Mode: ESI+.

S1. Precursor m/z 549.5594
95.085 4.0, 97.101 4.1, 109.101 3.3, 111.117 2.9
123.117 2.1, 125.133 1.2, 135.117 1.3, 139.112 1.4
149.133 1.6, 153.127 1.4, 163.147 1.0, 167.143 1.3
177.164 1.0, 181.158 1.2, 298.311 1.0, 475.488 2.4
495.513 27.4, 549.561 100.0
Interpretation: Tentative composition C37H73O2+. Retention time: 68.2 min.
Assigned peaks: m/z 549.561 precursor | m/z 495.513 C33H67O2+ loss of C4H6 | m/z 475.488 C33H63O+ loss of C4H10O | m/z 181.158 C12H21O+ | m/z 167.143 C11H19O+ | m/z 153.127 C10H17O+ | m/z 149.133 C11H17+ | m/z 139.112 C9H15O+ | m/z 135.117 C10H15+ | m/z 125.133 C9H17+ | m/z 123.117 C9H15+ | m/z 111.117 C8H15+ | m/z 109.101 C8H13+ | m/z 97.101 C7H13+ | m/z 95.085 C7H11+

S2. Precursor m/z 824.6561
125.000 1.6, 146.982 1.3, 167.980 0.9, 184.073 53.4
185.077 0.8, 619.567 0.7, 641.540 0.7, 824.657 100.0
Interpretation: [M+H]+ of PC O-40:4, C48H90NO7P. Retention time: 61.4 min.
Assigned peaks: m/z 824.657 precursor | m/z 184.073 C5H15NO4P+

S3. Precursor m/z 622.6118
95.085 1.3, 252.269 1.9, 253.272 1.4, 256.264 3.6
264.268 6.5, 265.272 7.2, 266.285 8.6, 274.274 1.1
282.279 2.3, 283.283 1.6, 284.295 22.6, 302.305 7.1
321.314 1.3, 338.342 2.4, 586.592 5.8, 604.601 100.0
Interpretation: Ion C40H80NO3+, likely [M+H]+ of C40H79NO3; structure open. Likely class: Sphingolipids. Retention time: 62.6 min.
Assigned peaks: m/z 604.601 C40H78NO2+ loss of H2O | m/z 586.592 C40H76NO+ loss of 2 H2O | m/z 302.305 C18H40NO2+ | m/z 284.295 C18H38NO+ | m/z 266.285 C18H36N+ | m/z 264.268 C18H34N+

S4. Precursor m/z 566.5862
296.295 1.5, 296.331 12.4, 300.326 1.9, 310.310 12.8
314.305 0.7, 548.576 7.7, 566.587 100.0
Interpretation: Ion C37H76NO2+, likely [M+H]+ of C37H75NO2; structure open. Retention time: 58.1 min.
Assigned peaks: m/z 566.587 precursor | m/z 548.576 C37H74NO+ loss of H2O | m/z 314.305 C19H40NO2+ | m/z 310.310 C20H40NO+ | m/z 300.326 C19H42NO+ | m/z 296.331 C20H42N+ | m/z 296.295 C19H38NO+

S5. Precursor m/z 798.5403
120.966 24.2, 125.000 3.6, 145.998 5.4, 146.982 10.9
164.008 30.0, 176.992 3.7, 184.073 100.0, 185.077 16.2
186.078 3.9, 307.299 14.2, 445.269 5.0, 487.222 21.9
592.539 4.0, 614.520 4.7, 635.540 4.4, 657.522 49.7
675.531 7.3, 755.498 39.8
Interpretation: Composition C45H78NNaO7P+; not identified further. Likely class: Glycerophospholipids. Retention time: 57.8 min.
Assigned peaks: m/z 755.498 C43H73NaO7P+ loss of C2H5N | m/z 635.540 C43H71O3+ loss of C2H7NNaO4P | m/z 487.222 C25H37NaO6P+ | m/z 445.269 C21H43NaO6P+ | m/z 307.299 C21H39O+ | m/z 164.008 C2H8NNaO4P+ | m/z 146.982 C2H5NaO4P+ | m/z 145.998 C2H6NNaO3P+

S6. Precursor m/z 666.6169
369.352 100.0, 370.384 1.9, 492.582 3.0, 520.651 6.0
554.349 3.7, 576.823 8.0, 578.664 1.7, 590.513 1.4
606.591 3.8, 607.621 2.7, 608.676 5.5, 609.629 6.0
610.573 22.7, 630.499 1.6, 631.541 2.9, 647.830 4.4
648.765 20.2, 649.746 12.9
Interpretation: cholesteryl ester; CE 18:2; C45H76O2; [M+NH4]+. Double-bond position and branching are not determined. Retention time: 72.6 min.
Assigned peaks: m/z 369.352 C27H45+

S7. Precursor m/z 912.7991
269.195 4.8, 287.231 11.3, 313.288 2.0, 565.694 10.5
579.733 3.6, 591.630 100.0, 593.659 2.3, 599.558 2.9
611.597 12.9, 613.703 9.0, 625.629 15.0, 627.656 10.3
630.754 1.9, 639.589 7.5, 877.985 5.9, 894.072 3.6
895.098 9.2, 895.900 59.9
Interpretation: Composition C58H106NO6+; not identified further. Likely class: Glycerolipids. Retention time: 70.9 min.
Assigned peaks: m/z 625.629 C44H81O+ | m/z 611.597 C39H79O4+

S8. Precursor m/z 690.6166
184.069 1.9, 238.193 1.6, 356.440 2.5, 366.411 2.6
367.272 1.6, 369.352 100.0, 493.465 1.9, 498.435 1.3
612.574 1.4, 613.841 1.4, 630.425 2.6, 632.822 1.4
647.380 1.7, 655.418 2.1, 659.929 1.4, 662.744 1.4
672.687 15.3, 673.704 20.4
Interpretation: Level 3: CE 20:4 | C47H76O2 | [M+NH4]+. The chain is known only by its carbons and double bonds. Retention time: 72.1 min.
Assigned peaks: m/z 369.352 C27H45+

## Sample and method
Organism or sample type: Homo sapiens
Instrument: LTQ Orbitrap Velos
Study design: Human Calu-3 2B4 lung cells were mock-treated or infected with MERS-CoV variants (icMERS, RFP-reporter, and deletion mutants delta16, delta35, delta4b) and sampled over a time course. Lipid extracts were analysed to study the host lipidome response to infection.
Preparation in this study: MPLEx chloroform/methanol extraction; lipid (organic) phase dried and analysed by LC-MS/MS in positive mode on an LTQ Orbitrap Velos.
Run details: method: lipidomics, positive mode; treatment: MERS-CoV delta35 mutant infection; material: Calu-3 2B4 cells; time: 18 hours
Data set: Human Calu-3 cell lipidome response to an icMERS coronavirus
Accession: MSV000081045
